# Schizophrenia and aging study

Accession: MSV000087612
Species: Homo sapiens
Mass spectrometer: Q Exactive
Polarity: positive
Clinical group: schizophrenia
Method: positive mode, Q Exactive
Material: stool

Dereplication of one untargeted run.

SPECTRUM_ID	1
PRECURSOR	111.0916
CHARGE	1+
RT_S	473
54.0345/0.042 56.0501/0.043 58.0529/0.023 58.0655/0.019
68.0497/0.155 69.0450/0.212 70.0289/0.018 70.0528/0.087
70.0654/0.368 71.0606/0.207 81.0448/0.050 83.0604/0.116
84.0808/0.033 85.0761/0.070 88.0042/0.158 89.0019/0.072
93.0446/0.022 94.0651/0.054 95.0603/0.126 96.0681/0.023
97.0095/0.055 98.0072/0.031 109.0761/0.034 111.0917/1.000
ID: The ion is C6H11N2+. Confidence 1.00.
Peak formulas, by exact mass: 111.0917: C6H11N2+ (precursor) | 95.0603: C5H7N2+ | 94.0651: C6H8N+ | 85.0761: C4H9N2+ | 84.0808: C5H10N+ | 83.0604: C4H7N2+ | 81.0448: C4H5N2+ | 71.0606: C3H7N2+ | 70.0654: C4H8N+ | 69.0450: C3H5N2+ | 68.0497: C4H6N+ | 58.0655: C3H8N+ | 56.0501: C3H6N+ | 54.0345: C3H4N+

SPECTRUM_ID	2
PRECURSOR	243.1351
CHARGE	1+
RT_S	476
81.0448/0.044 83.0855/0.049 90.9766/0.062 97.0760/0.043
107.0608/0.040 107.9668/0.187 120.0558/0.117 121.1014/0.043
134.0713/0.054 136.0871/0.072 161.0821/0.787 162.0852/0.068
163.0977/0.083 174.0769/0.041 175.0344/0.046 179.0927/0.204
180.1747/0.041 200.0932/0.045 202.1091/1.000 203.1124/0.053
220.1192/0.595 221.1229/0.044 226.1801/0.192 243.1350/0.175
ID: The ion is C12H15N6+. Another ion of the same compound would help confirm this. Confidence 0.97.
Peak formulas, by exact mass: 243.1350: C12H15N6+ (precursor) | 202.1091: C10H12N5+ | 200.0932: C10H10N5+ | 174.0769: C8H8N5+ | 163.0977: C8H11N4+ | 161.0821: C8H9N4+ | 136.0871: C7H10N3+ | 134.0713: C7H8N3+ | 120.0558: C6H6N3+ | 107.0608: C6H7N2+ | 97.0760: C5H9N2+ | 83.0855: C6H11+ | 81.0448: C4H5N2+

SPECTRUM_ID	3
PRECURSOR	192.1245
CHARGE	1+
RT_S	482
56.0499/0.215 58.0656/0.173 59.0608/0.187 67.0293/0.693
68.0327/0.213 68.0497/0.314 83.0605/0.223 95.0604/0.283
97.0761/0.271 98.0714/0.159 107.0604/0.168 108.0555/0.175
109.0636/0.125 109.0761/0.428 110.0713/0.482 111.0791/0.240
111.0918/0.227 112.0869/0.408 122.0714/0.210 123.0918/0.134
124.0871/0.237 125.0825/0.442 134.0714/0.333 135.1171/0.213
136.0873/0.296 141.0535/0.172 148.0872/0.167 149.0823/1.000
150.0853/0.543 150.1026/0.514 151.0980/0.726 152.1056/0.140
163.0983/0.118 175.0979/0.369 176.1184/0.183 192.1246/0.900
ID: Ion formula probably C9H14N5+. Confidence 0.59.
Peak formulas, by exact mass: 192.1246: C9H14N5+ (precursor) | 175.0979: C9H11N4+ | 163.0983: C8H11N4+ | 151.0980: C7H11N4+ | 150.1026: C8H12N3+ | 149.0823: C7H9N4+ | 148.0872: C8H10N3+ | 136.0873: C7H10N3+ | 134.0714: C7H8N3+ | 125.0825: C5H9N4+ | 124.0871: C6H10N3+ | 123.0918: C7H11N2+ | 122.0714: C6H8N3+ | 112.0869: C5H10N3+ | 111.0918: C6H11N2+ | 110.0713: C5H8N3+ | 109.0761: C6H9N2+ | 109.0636: C5H7N3+• | 108.0555: C5H6N3+ | 107.0604: C6H7N2+ | 98.0714: C4H8N3+ | 97.0761: C5H9N2+ | 95.0604: C5H7N2+ | 83.0605: C4H7N2+ | 68.0497: C4H6N+ | 67.0293: C3H3N2+ | 59.0608: C2H7N2+ | 58.0656: C3H8N+ | 56.0499: C3H6N+
